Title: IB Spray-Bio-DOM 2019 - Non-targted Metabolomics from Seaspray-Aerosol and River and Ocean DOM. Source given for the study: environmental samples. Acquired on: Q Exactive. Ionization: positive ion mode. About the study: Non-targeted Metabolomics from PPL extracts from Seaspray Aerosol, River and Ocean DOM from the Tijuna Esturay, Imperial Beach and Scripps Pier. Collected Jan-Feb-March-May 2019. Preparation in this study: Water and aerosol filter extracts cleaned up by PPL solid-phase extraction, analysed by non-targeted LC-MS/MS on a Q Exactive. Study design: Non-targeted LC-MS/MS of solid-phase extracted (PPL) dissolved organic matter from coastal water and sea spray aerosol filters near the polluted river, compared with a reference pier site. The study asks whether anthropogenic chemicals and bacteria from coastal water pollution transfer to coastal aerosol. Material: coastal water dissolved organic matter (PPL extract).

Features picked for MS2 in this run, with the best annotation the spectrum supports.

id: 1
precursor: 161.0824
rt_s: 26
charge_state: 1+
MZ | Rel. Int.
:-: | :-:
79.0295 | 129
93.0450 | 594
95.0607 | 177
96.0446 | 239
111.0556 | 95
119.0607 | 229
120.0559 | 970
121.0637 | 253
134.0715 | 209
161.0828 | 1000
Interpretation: Fragments: 120.0559 C6H6N3+, 119.0607 C7H7N2+, 93.0450 C5H5N2+. The ion is C8H9N4+. Estimated probability 0.97.

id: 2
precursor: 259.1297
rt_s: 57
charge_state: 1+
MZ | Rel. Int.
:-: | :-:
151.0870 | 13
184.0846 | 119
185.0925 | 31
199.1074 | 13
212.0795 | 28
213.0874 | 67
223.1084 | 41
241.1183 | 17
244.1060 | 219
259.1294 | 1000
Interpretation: Ion C11H19N2O5+, likely [M+H]+ of C11H18N2O5; structure open. Estimated probability 0.99.
Ranked candidates for C11H18N2O5 [M+H]+: aplysiapalythine C, CN=C1CC(O)(CO)CC(NCC(=O)O)=C1OC, p=29%; COC1=C(NC=C(O)CO)CC(O)(CO)CC1=N (in silico), p=6%; something else, p=65%

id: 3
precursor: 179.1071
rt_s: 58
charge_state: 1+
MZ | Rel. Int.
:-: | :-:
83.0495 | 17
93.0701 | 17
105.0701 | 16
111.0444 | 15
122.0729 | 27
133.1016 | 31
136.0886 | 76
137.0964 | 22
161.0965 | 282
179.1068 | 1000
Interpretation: Assigned ions: 161.0965 C11H13O+, 137.0964 C9H13O+, 133.1016 C10H13+, 105.0701 C8H9+, 93.0701 C7H9+, 83.0495 C5H7O+. Ion C11H15O2+, likely [M+H]+ of C11H14O2; structure open. Estimated probability 0.91.

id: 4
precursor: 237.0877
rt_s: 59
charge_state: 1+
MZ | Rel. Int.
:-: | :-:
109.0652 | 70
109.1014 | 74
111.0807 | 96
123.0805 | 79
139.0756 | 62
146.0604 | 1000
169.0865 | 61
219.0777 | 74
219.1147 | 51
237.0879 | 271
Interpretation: Ion formula probably C11H13N2O4+. Estimated probability 0.85.

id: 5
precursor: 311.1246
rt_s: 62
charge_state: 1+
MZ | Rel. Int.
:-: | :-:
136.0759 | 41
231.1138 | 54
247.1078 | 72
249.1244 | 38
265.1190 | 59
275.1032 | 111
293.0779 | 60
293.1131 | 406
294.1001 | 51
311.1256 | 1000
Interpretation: Ion C14H19N2O6+, likely [M+H]+ of C14H18N2O6; structure open. Estimated probability 0.84.

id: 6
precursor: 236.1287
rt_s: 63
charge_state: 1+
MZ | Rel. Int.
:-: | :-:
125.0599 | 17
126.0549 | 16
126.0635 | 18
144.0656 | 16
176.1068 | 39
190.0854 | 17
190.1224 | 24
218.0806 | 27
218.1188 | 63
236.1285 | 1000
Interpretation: The ion is C13H18NO3+. Estimated probability 0.96.

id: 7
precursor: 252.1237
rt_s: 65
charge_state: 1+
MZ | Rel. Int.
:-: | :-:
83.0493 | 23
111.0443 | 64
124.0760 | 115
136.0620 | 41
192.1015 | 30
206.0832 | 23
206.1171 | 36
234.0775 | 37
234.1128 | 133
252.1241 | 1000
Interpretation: The ion is C13H18NO4+. Estimated probability 1.00.

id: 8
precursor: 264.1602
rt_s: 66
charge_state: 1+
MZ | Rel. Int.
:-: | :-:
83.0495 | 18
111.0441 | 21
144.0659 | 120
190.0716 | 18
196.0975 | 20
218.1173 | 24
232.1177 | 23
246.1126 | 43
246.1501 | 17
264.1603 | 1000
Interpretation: Fragments: 218.1173 C13H16NO2+, 144.0659 C6H10NO3+, 111.0441 C6H7O2+. The ion is C15H22NO3+. Estimated probability 0.95.

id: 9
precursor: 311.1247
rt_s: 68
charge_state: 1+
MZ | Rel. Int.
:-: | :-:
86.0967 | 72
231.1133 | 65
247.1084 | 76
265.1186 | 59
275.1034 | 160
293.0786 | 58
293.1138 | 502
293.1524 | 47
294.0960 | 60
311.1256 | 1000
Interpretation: Ion C14H19N2O6+, likely [M+H]+ of C14H18N2O6; structure open. Estimated probability 0.85.

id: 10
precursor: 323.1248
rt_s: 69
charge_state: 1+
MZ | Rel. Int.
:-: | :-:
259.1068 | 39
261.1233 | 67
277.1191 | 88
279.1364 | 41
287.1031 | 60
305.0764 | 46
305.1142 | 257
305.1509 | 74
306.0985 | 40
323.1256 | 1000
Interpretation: The ion is C15H19N2O6+. Estimated probability 1.00.

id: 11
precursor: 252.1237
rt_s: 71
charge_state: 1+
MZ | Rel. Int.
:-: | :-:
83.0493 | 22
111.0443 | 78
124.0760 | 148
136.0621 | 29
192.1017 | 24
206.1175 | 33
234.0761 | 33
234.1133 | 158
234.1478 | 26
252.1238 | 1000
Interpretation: Fragment formulas: 234.1133 C13H16NO3+, 124.0760 C7H10NO+, 111.0443 C6H7O2+. The ion is C13H18NO4+. Estimated probability 1.00.

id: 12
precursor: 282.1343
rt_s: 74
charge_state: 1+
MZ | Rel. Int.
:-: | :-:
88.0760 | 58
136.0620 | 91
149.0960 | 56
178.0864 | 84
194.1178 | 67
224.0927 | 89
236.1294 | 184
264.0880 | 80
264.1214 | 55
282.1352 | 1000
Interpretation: Ion C14H20NO5+, likely [M+H]+ of C14H19NO5; structure open. Estimated probability 0.92.

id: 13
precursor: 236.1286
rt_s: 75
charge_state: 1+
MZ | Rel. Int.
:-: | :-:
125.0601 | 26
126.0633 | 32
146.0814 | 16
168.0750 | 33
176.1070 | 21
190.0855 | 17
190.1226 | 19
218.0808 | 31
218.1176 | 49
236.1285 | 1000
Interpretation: Assigned ions: 218.1176 C13H16NO2+, 176.1070 C11H14NO+, 125.0601 C7H9O2+. The ion is C13H18NO3+. Estimated probability 0.99.

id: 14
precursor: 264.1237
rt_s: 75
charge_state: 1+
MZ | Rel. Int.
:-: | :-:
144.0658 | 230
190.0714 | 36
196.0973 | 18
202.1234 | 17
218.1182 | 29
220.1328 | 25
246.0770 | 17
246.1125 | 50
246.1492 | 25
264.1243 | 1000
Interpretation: The ion is C14H18NO4+. Estimated probability 1.00.

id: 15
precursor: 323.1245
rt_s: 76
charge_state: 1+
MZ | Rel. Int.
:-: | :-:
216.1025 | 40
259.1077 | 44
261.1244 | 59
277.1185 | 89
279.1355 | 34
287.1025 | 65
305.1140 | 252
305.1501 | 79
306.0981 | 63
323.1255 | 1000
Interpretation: Main product ions: 305.1140 C15H17N2O5+, 287.1025 C15H15N2O4+, 277.1185 C14H17N2O4+. The ion is C15H19N2O6+. Estimated probability 0.99.

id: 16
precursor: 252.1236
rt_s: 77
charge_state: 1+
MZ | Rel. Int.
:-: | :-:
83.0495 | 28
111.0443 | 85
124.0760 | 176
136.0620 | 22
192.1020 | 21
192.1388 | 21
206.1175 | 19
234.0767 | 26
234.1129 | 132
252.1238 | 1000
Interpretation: The ion is C13H18NO4+. Estimated probability 1.00.

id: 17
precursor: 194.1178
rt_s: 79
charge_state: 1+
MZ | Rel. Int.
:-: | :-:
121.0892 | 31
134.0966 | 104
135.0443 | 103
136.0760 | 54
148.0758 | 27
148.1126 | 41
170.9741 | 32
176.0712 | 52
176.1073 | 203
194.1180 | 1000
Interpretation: The ion is C11H16NO2+. Estimated probability 0.99.

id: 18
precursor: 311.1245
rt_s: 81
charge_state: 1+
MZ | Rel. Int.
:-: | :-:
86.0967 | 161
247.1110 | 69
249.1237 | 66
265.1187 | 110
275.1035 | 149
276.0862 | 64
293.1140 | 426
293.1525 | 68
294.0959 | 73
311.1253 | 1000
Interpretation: Ion C14H19N2O6+, likely [M+H]+ of C14H18N2O6; structure open. Estimated probability 0.85.

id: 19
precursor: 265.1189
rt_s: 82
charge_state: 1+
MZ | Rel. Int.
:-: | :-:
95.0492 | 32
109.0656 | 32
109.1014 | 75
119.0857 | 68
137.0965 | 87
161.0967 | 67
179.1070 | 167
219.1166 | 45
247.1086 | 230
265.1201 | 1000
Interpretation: Ion formula probably C13H17N2O4+. Estimated probability 0.88.

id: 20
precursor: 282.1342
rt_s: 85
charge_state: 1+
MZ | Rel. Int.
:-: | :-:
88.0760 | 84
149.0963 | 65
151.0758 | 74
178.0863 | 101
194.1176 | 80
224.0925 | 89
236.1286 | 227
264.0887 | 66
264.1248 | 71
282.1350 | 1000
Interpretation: Ion C14H20NO5+, likely [M+H]+ of C14H19NO5; structure open. Estimated probability 0.96.

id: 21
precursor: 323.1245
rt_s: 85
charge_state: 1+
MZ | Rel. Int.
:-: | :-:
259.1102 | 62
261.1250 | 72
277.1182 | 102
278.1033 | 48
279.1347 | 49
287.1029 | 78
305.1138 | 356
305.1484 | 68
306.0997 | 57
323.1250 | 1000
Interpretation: Main product ions: 305.1138 C15H17N2O5+, 287.1029 C15H15N2O4+, 279.1347 C14H19N2O4+, 278.1033 C14H16NO5+, 277.1182 C14H17N2O4+. The ion is C15H19N2O6+. Estimated probability 1.00.

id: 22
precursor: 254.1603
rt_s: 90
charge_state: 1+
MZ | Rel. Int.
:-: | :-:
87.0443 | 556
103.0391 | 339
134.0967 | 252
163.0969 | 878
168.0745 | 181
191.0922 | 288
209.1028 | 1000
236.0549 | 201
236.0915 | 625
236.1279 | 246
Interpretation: The ion is C10H24NO6+. Estimated probability 0.96.

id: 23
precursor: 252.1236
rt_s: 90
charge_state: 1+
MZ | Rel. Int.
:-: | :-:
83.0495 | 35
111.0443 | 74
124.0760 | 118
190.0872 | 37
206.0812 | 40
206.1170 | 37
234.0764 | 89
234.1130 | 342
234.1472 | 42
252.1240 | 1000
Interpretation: Peaks explained: 234.1130 C13H16NO3+, 206.0812 C11H12NO3+, 124.0760 C7H10NO+, 111.0443 C6H7O2+. The ion is C13H18NO4+. Estimated probability 1.00.

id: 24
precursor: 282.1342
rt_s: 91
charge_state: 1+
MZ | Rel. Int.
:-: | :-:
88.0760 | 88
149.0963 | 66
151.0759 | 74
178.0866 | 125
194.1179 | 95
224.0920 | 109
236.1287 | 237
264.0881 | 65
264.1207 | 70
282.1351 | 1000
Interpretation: Ion C14H20NO5+, likely [M+H]+ of C14H19NO5; structure open. Estimated probability 0.92.
Ranked candidates for C14H19NO5 [M+H]+: CC(=O)C=CC=C(C)C1CNC(C(=O)O)C1CC(=O)O (in silico), p=22%; something else, p=78%

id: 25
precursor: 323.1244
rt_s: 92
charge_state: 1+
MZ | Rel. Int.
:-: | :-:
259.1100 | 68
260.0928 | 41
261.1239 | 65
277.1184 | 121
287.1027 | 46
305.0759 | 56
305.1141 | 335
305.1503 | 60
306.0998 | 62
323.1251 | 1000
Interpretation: The ion is C15H19N2O6+. Estimated probability 0.99.

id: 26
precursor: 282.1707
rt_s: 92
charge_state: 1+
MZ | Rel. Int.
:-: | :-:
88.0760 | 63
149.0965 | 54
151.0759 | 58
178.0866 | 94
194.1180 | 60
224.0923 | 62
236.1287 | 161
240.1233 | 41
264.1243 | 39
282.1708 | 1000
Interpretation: Main product ions: 236.1287 C13H18NO3+, 224.0923 C11H14NO4+, 178.0866 C10H12NO2+, 88.0760 C4H10NO+. The ion is C15H24NO4+. Estimated probability 1.00.

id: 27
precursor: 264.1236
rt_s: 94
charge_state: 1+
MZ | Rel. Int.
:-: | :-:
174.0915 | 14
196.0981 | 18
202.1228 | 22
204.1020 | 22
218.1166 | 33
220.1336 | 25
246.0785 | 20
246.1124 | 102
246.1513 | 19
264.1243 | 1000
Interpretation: Assigned ions: 246.1124 C14H16NO3+, 220.1336 C13H18NO2+, 204.1020 C12H14NO2+. The ion is C14H18NO4+. Estimated probability 1.00.

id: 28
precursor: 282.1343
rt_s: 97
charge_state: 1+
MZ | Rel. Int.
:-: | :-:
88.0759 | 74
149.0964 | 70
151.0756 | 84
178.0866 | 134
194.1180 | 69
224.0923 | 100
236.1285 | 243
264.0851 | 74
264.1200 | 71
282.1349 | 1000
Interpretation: Fragment formulas: 236.1285 C13H18NO3+, 224.0923 C11H14NO4+, 178.0866 C10H12NO2+, 151.0756 C9H11O2+. Ion C14H20NO5+, likely [M+H]+ of C14H19NO5; structure open. Estimated probability 0.92.
Ranked candidates for C14H19NO5 [M+H]+: CC(=O)C=CC=C(C)C1CNC(C(=O)O)C1CC(=O)O (in silico), p=22%; something else, p=78%

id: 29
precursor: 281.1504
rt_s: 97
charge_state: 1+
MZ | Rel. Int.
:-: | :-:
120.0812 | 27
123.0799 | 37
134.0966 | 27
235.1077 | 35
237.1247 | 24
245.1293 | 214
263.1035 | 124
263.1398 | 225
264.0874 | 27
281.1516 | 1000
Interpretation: The ion is C14H21N2O4+. Estimated probability 0.95.

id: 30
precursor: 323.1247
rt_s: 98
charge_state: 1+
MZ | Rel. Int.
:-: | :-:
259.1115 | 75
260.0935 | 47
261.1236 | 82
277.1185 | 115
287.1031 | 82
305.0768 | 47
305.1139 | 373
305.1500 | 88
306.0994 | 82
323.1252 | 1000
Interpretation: The ion is C15H19N2O6+. Estimated probability 0.99.
